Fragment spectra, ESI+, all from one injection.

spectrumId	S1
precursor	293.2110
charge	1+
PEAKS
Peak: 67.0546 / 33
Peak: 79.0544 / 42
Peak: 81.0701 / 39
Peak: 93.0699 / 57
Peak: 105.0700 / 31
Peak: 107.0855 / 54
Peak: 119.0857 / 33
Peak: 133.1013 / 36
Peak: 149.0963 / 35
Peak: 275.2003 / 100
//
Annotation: Composition C18H29O3+; not identified further. Class: Fatty Acyls. RT = 430 s.
Assigned peaks: 67.0546 = C5H7+; 79.0544 = C6H7+; 81.0701 = C6H9+; 93.0699 = C7H9+; 105.0700 = C8H9+; 107.0855 = C8H11+; 119.0857 = C9H11+; 133.1013 = C10H13+; 149.0963 = C10H13O+; 275.2003 = C18H27O2+ loss of H2O

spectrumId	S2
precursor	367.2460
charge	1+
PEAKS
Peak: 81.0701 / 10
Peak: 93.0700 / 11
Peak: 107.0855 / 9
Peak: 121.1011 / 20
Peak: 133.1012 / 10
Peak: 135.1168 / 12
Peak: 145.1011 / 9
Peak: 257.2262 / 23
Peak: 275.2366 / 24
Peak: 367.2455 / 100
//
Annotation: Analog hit: MG 18:3 | [M+H]+ | delta +13.9793 | +O -H2. (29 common, 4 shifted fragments) So [M+H]+ of C21H34O5. Treat the relationship as a lead only. RT = 431 s.
Assigned peaks: 81.0701 = C6H9+; 93.0700 = C7H9+; 107.0855 = C8H11+; 121.1011 = C9H13+; 133.1012 = C10H13+; 135.1168 = C10H15+; 145.1011 = C11H13+; 367.2455 = precursor

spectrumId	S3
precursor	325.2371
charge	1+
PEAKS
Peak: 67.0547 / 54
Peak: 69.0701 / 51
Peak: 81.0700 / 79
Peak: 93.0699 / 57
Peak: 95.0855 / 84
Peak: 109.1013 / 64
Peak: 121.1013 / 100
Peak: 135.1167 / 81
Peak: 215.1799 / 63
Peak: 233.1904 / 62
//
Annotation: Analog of MG 18:3; mass difference -28.0313, -C2H4. 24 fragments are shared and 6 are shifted. That gives C19H32O4 ([M+H]+). Reads as C2H4 fewer (chain two carbons shorter). The link is tentative. RT = 434 s.
Assigned peaks: 67.0547 = C5H7+; 69.0701 = C5H9+; 81.0700 = C6H9+; 93.0699 = C7H9+; 95.0855 = C7H11+; 109.1013 = C8H13+; 121.1013 = C9H13+; 135.1167 = C10H15+; 215.1799 = C16H23+; 233.1904 = C16H25O+ loss of C3H8O3

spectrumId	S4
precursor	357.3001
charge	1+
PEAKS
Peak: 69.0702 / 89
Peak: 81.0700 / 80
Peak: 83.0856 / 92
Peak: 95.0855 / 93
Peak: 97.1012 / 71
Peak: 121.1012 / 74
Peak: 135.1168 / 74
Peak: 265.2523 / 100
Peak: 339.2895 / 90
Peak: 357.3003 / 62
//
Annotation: [M+H]+ of MG 18:1, C21H40O4; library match, given at the level the spectrum supports. Class: monoacylglycerol. RT = 434 s.
Assigned peaks: 69.0702 = C5H9+; 81.0700 = C6H9+; 83.0856 = C6H11+; 95.0855 = C7H11+; 97.1012 = C7H13+; 121.1012 = C9H13+; 135.1168 = C10H15+; 265.2523 = C18H33O+ loss of C3H8O3; 339.2895 = C21H39O3+ loss of H2O; 357.3003 = precursor

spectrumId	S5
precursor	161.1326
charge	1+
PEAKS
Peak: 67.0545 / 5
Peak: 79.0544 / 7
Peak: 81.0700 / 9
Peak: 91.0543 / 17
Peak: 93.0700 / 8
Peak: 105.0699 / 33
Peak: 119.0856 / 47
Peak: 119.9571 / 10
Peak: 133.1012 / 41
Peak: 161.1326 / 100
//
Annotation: Composition C12H17+; not identified further. RT = 436 s.
Assigned peaks: 67.0545 = C5H7+ loss of C7H10; 79.0544 = C6H7+ loss of C6H10; 81.0700 = C6H9+ loss of C6H8; 91.0543 = C7H7+ loss of C5H10; 93.0700 = C7H9+ loss of C5H8; 105.0699 = C8H9+ loss of C4H8; 119.0856 = C9H11+ loss of C3H6; 133.1012 = C10H13+ loss of C2H4; 161.1326 = precursor

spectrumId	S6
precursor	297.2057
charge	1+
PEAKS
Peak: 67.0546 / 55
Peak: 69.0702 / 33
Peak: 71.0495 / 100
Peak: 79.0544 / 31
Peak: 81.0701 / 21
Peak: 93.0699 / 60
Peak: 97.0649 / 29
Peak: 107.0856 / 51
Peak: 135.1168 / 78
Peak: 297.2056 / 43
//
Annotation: Ion C17H29O4+; neutral C17H28O4, RDBE 4; structure open. RT = 437 s.
Assigned peaks: 67.0546 = C5H7+; 69.0702 = C5H9+; 71.0495 = C4H7O+; 79.0544 = C6H7+; 81.0701 = C6H9+; 93.0699 = C7H9+; 97.0649 = C6H9O+; 107.0856 = C8H11+; 135.1168 = C10H15+; 297.2056 = precursor

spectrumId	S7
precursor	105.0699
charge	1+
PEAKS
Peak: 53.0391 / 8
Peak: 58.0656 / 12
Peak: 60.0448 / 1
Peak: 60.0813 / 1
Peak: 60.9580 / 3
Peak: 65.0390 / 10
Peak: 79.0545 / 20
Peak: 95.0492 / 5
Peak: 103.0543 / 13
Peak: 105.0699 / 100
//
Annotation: Composition C8H9+; not identified further. RT = 438 s.
Assigned peaks: 53.0391 = C4H5+ loss of C4H4; 65.0390 = C5H5+ loss of C3H4; 79.0545 = C6H7+ loss of C2H2; 105.0699 = precursor

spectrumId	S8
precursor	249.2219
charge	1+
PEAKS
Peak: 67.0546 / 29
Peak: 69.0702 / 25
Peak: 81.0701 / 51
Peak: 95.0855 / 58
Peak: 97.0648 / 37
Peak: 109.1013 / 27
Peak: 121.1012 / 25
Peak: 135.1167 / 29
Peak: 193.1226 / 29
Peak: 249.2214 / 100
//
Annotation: Composition C17H29O+; not identified further. RT = 439 s.
Assigned peaks: 67.0546 = C5H7+; 69.0702 = C5H9+; 81.0701 = C6H9+; 95.0855 = C7H11+; 97.0648 = C6H9O+; 109.1013 = C8H13+; 121.1012 = C9H13+; 135.1167 = C10H15+; 249.2214 = precursor

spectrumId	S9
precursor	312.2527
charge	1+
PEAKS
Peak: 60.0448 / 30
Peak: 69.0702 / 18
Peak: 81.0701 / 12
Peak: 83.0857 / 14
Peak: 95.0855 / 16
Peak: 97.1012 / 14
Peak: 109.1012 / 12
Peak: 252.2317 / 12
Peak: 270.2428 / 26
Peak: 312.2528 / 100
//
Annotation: Composition C18H34NO3+; not identified further. RT = 440 s.
Assigned peaks: 60.0448 = C2H6NO+; 69.0702 = C5H9+; 81.0701 = C6H9+; 83.0857 = C6H11+; 95.0855 = C7H11+; 97.1012 = C7H13+; 109.1012 = C8H13+; 252.2317 = C16H30NO+ loss of C2H4O2; 270.2428 = C16H32NO2+ loss of C2H2O; 312.2528 = precursor

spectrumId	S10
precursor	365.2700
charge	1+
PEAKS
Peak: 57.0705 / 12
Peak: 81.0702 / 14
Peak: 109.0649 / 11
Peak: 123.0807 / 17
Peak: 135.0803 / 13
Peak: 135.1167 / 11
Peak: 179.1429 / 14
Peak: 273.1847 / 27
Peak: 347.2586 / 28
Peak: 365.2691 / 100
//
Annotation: Composition C22H37O4+; not identified further. RT = 441 s.
Assigned peaks: 57.0705 = C4H9+; 81.0702 = C6H9+; 109.0649 = C7H9O+; 123.0807 = C8H11O+; 135.0803 = C9H11O+; 135.1167 = C10H15+; 179.1429 = C12H19O+; 347.2586 = C22H35O3+ loss of H2O; 365.2691 = precursor

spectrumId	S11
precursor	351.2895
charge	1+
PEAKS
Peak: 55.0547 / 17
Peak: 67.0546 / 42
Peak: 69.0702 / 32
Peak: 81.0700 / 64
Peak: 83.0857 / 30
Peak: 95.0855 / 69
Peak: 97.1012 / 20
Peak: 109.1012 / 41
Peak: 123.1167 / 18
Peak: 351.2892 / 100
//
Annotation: Composition C22H39O3+; not identified further. Class: Glycerolipids. RT = 441 s.
Assigned peaks: 55.0547 = C4H7+; 67.0546 = C5H7+; 69.0702 = C5H9+; 81.0700 = C6H9+; 83.0857 = C6H11+; 95.0855 = C7H11+; 97.1012 = C7H13+; 109.1012 = C8H13+; 123.1167 = C9H15+; 351.2892 = precursor

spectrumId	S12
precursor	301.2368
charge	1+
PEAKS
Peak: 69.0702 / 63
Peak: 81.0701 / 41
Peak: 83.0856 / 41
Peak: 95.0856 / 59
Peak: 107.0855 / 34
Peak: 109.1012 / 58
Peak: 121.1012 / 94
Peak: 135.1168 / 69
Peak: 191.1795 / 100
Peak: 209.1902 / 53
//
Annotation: Level 3: related to MG 18:1, with -C4H8 (-56.0626 Da). 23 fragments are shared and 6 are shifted. Ion C17H33O4+, neutral C17H32O4. Reads as C4H8 fewer (shorter chain). Treat the relationship as a lead only. RT = 442 s.
Assigned peaks: 69.0702 = C5H9+; 81.0701 = C6H9+; 83.0856 = C6H11+; 95.0856 = C7H11+; 107.0855 = C8H11+; 109.1012 = C8H13+; 121.1012 = C9H13+; 135.1168 = C10H15+; 191.1795 = C14H23+; 209.1902 = C14H25O+ loss of C3H8O3

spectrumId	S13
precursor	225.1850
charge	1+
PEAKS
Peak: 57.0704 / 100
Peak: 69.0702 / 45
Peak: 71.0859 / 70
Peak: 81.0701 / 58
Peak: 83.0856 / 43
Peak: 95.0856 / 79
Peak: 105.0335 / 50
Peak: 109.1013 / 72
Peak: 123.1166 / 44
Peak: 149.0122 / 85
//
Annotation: Composition C14H25O2+; not identified further. RT = 443 s.
Assigned peaks: 57.0704 = C4H9+; 69.0702 = C5H9+; 71.0859 = C5H11+; 81.0701 = C6H9+; 83.0856 = C6H11+; 95.0856 = C7H11+; 109.1013 = C8H13+; 123.1166 = C9H15+

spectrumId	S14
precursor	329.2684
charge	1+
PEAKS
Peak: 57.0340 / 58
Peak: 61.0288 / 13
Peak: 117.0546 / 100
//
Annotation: Ion C19H37O4+, likely [M+H]+ of C19H36O4; structure open. RT = 447 s.
Assigned peaks: 57.0340 = C3H5O+; 61.0288 = C2H5O2+; 117.0546 = C5H9O3+

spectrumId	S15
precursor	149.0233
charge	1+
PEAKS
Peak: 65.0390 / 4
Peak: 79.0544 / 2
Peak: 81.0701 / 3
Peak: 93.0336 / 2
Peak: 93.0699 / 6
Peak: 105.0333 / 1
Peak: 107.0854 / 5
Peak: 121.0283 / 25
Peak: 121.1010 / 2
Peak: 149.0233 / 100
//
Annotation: Composition C8H5O3+; not identified further. RT = 452 s.
Assigned peaks: 65.0390 = C5H5+ loss of C3O3; 93.0336 = C6H5O+ loss of C2O2; 105.0333 = C7H5O+ loss of CO2; 121.0283 = C7H5O2+ loss of CO; 149.0233 = precursor

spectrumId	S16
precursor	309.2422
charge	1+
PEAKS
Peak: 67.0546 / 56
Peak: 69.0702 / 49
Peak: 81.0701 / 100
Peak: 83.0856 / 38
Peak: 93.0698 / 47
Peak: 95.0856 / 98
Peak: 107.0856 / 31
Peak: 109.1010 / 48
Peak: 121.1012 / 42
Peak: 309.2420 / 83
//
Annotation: Composition C19H33O3+; not identified further. RT = 453 s.
Assigned peaks: 67.0546 = C5H7+; 69.0702 = C5H9+; 81.0701 = C6H9+; 83.0856 = C6H11+; 93.0698 = C7H9+; 95.0856 = C7H11+; 107.0856 = C8H11+; 109.1010 = C8H13+; 121.1012 = C9H13+; 309.2420 = precursor

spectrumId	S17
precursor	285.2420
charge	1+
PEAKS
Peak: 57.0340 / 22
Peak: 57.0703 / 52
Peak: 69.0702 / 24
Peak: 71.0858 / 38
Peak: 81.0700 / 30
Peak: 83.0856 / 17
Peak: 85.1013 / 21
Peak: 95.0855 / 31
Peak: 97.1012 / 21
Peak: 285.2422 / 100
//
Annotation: Composition C17H33O3+; not identified further. Class: Glycerolipids. RT = 453 s.
Assigned peaks: 57.0340 = C3H5O+; 57.0703 = C4H9+; 69.0702 = C5H9+; 71.0858 = C5H11+; 81.0700 = C6H9+; 83.0856 = C6H11+; 85.1013 = C6H13+; 95.0855 = C7H11+; 97.1012 = C7H13+; 285.2422 = precursor

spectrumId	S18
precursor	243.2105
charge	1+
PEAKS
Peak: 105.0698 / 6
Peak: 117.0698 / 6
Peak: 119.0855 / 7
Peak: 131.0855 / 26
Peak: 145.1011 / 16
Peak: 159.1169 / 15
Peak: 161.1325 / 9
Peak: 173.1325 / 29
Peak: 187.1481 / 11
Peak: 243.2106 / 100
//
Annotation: Composition C18H27+; not identified further. RT = 455 s.
Possible structures for C18H28O [M+H-H2O]+ (probability): CCC=CCC=CCC=CC=CC(O)CC=CCC (in silico) (4%); CCC=CCC=CC=CC(O)CC=CCC=CCC (in silico) (3%); CCC=CCC=CCC=CCC=CC=CC(O)CC (in silico) (3%); other (90%)
Assigned peaks: 105.0698 = C8H9+; 117.0698 = C9H9+; 119.0855 = C9H11+; 131.0855 = C10H11+; 145.1011 = C11H13+ loss of C7H14; 159.1169 = C12H15+ loss of C6H12; 161.1325 = C12H17+ loss of C6H10; 173.1325 = C13H17+ loss of C5H10; 187.1481 = C14H19+ loss of C4H8; 243.2106 = precursor

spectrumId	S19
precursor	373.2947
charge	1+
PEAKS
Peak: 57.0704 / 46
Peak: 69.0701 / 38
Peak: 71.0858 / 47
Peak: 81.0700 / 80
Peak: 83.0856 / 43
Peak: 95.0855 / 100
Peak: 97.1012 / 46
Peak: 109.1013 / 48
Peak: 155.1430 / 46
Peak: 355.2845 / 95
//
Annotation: Lipid MG 18:1;O (C21H40O5, [M+H]+); chains and positions are not fixed. RT = 456 s.
Assigned peaks: 57.0704 = C4H9+; 69.0701 = C5H9+; 71.0858 = C5H11+; 81.0700 = C6H9+; 83.0856 = C6H11+; 95.0855 = C7H11+; 97.1012 = C7H13+; 109.1013 = C8H13+; 155.1430 = C10H19O+; 355.2845 = C21H39O4+ loss of H2O

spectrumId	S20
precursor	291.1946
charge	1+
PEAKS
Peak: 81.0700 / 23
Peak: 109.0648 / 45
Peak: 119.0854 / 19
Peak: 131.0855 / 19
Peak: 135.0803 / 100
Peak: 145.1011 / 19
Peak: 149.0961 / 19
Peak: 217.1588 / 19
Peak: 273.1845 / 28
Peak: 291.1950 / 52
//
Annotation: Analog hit: FA 18:3;O2 | [M+H-H2O]+ | delta -2.0157 | -H2. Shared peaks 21, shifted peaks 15. That gives C18H27O3+. Treat the relationship as a lead only. RT = 462 s.
Assigned peaks: 81.0700 = C6H9+; 109.0648 = C7H9O+; 119.0854 = C9H11+; 131.0855 = C10H11+; 135.0803 = C9H11O+; 145.1011 = C11H13+; 149.0961 = C10H13O+; 273.1845 = C18H25O2+ loss of H2O; 291.1950 = precursor

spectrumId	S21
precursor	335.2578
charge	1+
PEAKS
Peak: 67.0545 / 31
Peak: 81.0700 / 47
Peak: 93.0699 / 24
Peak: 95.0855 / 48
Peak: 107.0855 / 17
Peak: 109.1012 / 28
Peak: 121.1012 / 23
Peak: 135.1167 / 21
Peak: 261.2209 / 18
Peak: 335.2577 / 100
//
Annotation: Composition C21H35O3+; not identified further. RT = 466 s.
Assigned peaks: 67.0545 = C5H7+; 81.0700 = C6H9+; 93.0699 = C7H9+; 95.0855 = C7H11+; 107.0855 = C8H11+; 109.1012 = C8H13+; 121.1012 = C9H13+; 135.1167 = C10H15+; 261.2209 = C18H29O+ loss of C3H6O2; 335.2577 = precursor

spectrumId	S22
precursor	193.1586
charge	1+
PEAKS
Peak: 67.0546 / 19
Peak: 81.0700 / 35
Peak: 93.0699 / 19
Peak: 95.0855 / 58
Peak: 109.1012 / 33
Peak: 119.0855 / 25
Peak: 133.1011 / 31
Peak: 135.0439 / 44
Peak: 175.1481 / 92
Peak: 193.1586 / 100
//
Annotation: Composition C13H21O+; not identified further. RT = 470 s.
Assigned peaks: 67.0546 = C5H7+; 81.0700 = C6H9+; 93.0699 = C7H9+; 95.0855 = C7H11+ loss of C6H10O; 109.1012 = C8H13+ loss of C5H8O; 119.0855 = C9H11+ loss of C4H10O; 133.1011 = C10H13+ loss of C3H8O; 175.1481 = C13H19+ loss of H2O; 193.1586 = precursor

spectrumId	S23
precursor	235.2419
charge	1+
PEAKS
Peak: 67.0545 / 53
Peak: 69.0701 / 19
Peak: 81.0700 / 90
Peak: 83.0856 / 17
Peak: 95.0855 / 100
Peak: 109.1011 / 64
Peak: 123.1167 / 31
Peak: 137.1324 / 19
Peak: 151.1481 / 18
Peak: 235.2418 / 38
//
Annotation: Composition C17H31+; not identified further. RT = 471 s.
Possible structures (probability): heptadeca-8,10-dien-7-ol, CCCCCCC=CC=CC(O)CCCCCC as [M+H-H2O]+ (14%); heptadeca-9,11-dien-8-ol, CCCCCC=CC=CC(O)CCCCCCC as [M+H-H2O]+ (14%); heptadeca-7,9-dien-6-ol, CCCCCCCC=CC=CC(O)CCCCC as [M+H-H2O]+ (13%); 3Z,6Z,9Z-Heptadecatriene, CCC=CCC=CCC=CCCCCCCC as [M+H]+ (8%); other (51%)
Assigned peaks: 67.0545 = C5H7+; 69.0701 = C5H9+; 81.0700 = C6H9+; 83.0856 = C6H11+; 95.0855 = C7H11+; 109.1011 = C8H13+; 123.1167 = C9H15+; 137.1324 = C10H17+ loss of C7H14; 151.1481 = C11H19+ loss of C6H12; 235.2418 = precursor

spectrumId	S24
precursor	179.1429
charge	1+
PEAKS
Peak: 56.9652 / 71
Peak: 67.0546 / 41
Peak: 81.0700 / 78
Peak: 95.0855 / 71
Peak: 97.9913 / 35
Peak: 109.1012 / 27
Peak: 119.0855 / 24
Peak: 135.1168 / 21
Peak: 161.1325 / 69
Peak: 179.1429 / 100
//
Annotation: Composition C12H19O+; not identified further. Possibly formed in the source. RT = 471 s.
Assigned peaks: 67.0546 = C5H7+; 81.0700 = C6H9+ loss of C6H10O; 95.0855 = C7H11+ loss of C5H8O; 109.1012 = C8H13+ loss of C4H6O; 119.0855 = C9H11+ loss of C3H8O; 135.1168 = C10H15+ loss of C2H4O; 161.1325 = C12H17+ loss of H2O; 179.1429 = precursor

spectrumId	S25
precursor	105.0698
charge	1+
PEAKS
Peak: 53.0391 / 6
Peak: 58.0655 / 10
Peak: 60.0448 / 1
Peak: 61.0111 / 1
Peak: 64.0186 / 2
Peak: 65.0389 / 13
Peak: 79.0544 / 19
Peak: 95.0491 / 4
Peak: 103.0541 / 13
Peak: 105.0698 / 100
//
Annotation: Composition C8H9+; not identified further. RT = 472 s.
Possible structures for C8H10O [M+H-H2O]+ (probability): 2-Phenylethanol, OCCc1ccccc1 (9%); 1-Phenylethanol, CC(O)c1ccccc1 (7%); 4-Ethylphenol, CCc1ccc(O)cc1 (6%); other (78%)
Assigned peaks: 53.0391 = C4H5+ loss of C4H4; 65.0389 = C5H5+ loss of C3H4; 79.0544 = C6H7+ loss of C2H2; 105.0698 = precursor

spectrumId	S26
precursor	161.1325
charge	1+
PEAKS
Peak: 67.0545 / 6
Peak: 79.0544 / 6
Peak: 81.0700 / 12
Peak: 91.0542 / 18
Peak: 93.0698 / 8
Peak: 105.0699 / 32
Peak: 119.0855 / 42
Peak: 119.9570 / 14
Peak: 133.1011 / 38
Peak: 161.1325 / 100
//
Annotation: Composition C12H17+; not identified further. RT = 475 s.
Assigned peaks: 67.0545 = C5H7+ loss of C7H10; 79.0544 = C6H7+ loss of C6H10; 81.0700 = C6H9+ loss of C6H8; 91.0542 = C7H7+ loss of C5H10; 93.0698 = C7H9+ loss of C5H8; 105.0699 = C8H9+ loss of C4H8; 119.0855 = C9H11+ loss of C3H6; 133.1011 = C10H13+ loss of C2H4; 161.1325 = precursor

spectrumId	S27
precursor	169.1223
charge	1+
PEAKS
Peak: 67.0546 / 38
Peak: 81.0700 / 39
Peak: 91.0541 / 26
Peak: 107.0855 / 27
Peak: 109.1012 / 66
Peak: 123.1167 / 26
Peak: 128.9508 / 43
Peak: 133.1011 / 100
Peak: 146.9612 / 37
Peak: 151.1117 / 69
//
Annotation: Composition C10H17O2+; not identified further. Class: Lactones. RT = 476 s.
Assigned peaks: 67.0546 = C5H7+; 81.0700 = C6H9+ loss of C4H8O2; 91.0541 = C7H7+ loss of C3H10O2; 107.0855 = C8H11+ loss of C2H6O2; 109.1012 = C8H13+ loss of C2H4O2; 123.1167 = C9H15+ loss of CH2O2; 133.1011 = C10H13+ loss of 2 H2O; 151.1117 = C10H15O+ loss of H2O

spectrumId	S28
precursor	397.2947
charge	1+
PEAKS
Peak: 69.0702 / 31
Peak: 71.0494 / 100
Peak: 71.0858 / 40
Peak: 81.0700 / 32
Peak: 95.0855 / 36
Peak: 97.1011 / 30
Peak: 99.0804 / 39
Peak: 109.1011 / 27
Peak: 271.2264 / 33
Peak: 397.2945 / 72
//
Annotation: Composition C23H41O5+; not identified further. RT = 478 s.
Assigned peaks: 69.0702 = C5H9+; 71.0494 = C4H7O+; 71.0858 = C5H11+; 81.0700 = C6H9+; 95.0855 = C7H11+; 97.1011 = C7H13+; 99.0804 = C6H11O+; 109.1011 = C8H13+; 271.2264 = C16H31O3+; 397.2945 = precursor

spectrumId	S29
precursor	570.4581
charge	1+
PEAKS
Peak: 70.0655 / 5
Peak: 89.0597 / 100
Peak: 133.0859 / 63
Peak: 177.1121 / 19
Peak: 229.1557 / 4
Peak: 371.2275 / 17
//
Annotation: Ion C29H64NO9+, likely [M+NH4]+ of C29H60O9; structure open. Class: Organooxygen compounds. RT = 485 s.
Possible structures for C29H60O9 [M+NH4]+ (probability): CCCCCCCCCCCC(C)OCCOCCOCCOCCOCCOCCOCCOCCO (26%); CCCCCCCCCCCCCOCCOCCOCCOCCOCCOCCOCCOCCO (14%); CCCCCCCCCCC(CC)OCCOCCOCCOCCOCCOCCOCCOCCO (in silico) (4%); CCCCCCC(CCCCCC)OCCOCCOCCOCCOCCOCCOCCOCCO (in silico) (3%); other (53%)
Assigned peaks: 89.0597 = C4H9O2+; 133.0859 = C6H13O3+; 177.1121 = C8H17O4+; 371.2275 = C16H35O9+

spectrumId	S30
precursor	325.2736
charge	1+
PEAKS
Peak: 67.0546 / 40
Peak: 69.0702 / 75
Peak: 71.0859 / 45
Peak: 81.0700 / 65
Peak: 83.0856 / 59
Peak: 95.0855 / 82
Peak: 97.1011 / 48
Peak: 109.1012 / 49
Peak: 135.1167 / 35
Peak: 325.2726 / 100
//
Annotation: Composition C20H37O3+; not identified further. Class: Glycerolipids. RT = 485 s.
Assigned peaks: 67.0546 = C5H7+; 69.0702 = C5H9+; 71.0859 = C5H11+; 81.0700 = C6H9+; 83.0856 = C6H11+; 95.0855 = C7H11+; 97.1011 = C7H13+; 109.1012 = C8H13+; 135.1167 = C10H15+; 325.2726 = precursor

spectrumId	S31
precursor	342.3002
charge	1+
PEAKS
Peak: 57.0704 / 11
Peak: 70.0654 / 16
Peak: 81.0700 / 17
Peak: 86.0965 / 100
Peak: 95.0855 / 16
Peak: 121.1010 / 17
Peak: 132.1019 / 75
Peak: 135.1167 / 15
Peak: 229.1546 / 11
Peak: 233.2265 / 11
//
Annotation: [M+H]+ of C20H39NO3. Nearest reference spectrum Leu-C14:0, C(CCCCC)CCCCCCCC(=O)NC(CC(C)C)C(=O)O; the fit is partial, so an isomer is as likely. Branching and double-bond position are not determined by this spectrum. RT = 489 s.
Assigned peaks: 57.0704 = C4H9+; 81.0700 = C6H9+; 86.0965 = C5H12N+; 95.0855 = C7H11+; 132.1019 = C6H14NO2+

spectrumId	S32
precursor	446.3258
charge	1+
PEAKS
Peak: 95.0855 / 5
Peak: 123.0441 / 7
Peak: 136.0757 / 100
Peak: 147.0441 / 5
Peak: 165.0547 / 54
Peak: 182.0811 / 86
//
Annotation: Composition C27H44NO4+; not identified further. Class: Carboxylic acids and derivatives. RT = 489 s.
Assigned peaks: 95.0855 = C7H11+; 123.0441 = C7H7O2+; 136.0757 = C8H10NO+; 147.0441 = C9H7O2+; 165.0547 = C9H9O3+; 182.0811 = C9H12NO3+

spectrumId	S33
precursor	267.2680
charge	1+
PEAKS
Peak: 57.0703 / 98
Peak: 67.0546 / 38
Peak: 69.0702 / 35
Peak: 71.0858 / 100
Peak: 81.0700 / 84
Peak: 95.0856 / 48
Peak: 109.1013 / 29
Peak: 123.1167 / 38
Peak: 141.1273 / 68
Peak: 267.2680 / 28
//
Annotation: Composition C18H35O+; not identified further. Class: Fatty Acyls. RT = 489 s.
Assigned peaks: 57.0703 = C4H9+; 67.0546 = C5H7+; 69.0702 = C5H9+; 71.0858 = C5H11+; 81.0700 = C6H9+; 95.0856 = C7H11+; 109.1013 = C8H13+; 123.1167 = C9H15+; 141.1273 = C9H17O+; 267.2680 = precursor

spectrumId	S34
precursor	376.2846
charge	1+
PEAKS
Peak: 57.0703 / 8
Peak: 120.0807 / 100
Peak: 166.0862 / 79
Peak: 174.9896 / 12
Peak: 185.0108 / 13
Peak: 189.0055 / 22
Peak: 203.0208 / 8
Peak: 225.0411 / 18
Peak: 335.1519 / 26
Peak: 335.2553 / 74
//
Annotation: Putatively N-Tetradecanoylphenylalanine (C23H37NO3, [M+H]+): CCCCCCCCCCCCCC(=O)NC(Cc1ccccc1)C(=O)O Chain, branch and double-bond positions are not determined. RT = 489 s.
Assigned peaks: 57.0703 = C4H9+; 120.0807 = C8H10N+; 166.0862 = C9H12NO2+

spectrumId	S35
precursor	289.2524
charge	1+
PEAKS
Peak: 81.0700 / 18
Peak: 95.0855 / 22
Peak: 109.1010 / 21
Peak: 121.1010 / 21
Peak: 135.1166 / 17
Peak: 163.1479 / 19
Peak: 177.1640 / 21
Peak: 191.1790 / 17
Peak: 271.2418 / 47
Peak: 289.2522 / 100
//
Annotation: Composition C20H33O+; not identified further. Class: Prenol lipids. RT = 490 s.
Assigned peaks: 81.0700 = C6H9+; 95.0855 = C7H11+; 109.1010 = C8H13+; 121.1010 = C9H13+; 135.1166 = C10H15+; 163.1479 = C12H19+; 177.1640 = C13H21+; 191.1790 = C14H23+ loss of C6H10O; 271.2418 = C20H31+ loss of H2O; 289.2522 = precursor

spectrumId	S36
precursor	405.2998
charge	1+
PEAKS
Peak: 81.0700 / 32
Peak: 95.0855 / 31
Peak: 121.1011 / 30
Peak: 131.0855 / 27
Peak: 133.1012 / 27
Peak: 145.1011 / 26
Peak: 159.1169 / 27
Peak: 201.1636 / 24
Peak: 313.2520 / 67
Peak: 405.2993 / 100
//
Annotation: Composition C25H41O4+; not identified further. Class: Glycerolipids. RT = 492 s.
Assigned peaks: 81.0700 = C6H9+; 95.0855 = C7H11+; 121.1011 = C9H13+; 131.0855 = C10H11+; 133.1012 = C10H13+; 145.1011 = C11H13+; 159.1169 = C12H15+; 201.1636 = C15H21+; 313.2520 = C22H33O+ loss of C3H8O3; 405.2993 = precursor

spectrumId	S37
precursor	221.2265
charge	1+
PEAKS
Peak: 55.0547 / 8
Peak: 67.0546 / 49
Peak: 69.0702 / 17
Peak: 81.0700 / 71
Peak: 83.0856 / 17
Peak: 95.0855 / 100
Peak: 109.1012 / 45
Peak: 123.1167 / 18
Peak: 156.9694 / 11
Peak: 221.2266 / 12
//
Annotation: Composition C16H29+; not identified further. RT = 495 s.
Assigned peaks: 55.0547 = C4H7+; 67.0546 = C5H7+; 69.0702 = C5H9+; 81.0700 = C6H9+; 83.0856 = C6H11+; 95.0855 = C7H11+; 109.1012 = C8H13+; 123.1167 = C9H15+ loss of C7H14; 221.2266 = precursor

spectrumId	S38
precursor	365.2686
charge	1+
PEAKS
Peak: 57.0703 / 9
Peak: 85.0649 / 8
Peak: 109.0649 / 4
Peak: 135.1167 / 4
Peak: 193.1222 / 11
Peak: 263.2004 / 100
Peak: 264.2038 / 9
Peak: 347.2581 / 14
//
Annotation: Composition C22H37O4+; not identified further. RT = 496 s.
Assigned peaks: 57.0703 = C4H9+; 85.0649 = C5H9O+; 109.0649 = C7H9O+; 135.1167 = C10H15+; 193.1222 = C12H17O2+; 263.2004 = C17H27O2+; 347.2581 = C22H35O3+ loss of H2O

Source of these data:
Source given for the study: food fermentation metagenome
MS platform: Q Exactive
Preparation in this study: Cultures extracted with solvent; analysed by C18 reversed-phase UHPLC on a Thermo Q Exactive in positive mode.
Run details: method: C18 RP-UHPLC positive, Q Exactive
Title: cheese cultures - Jan 2018
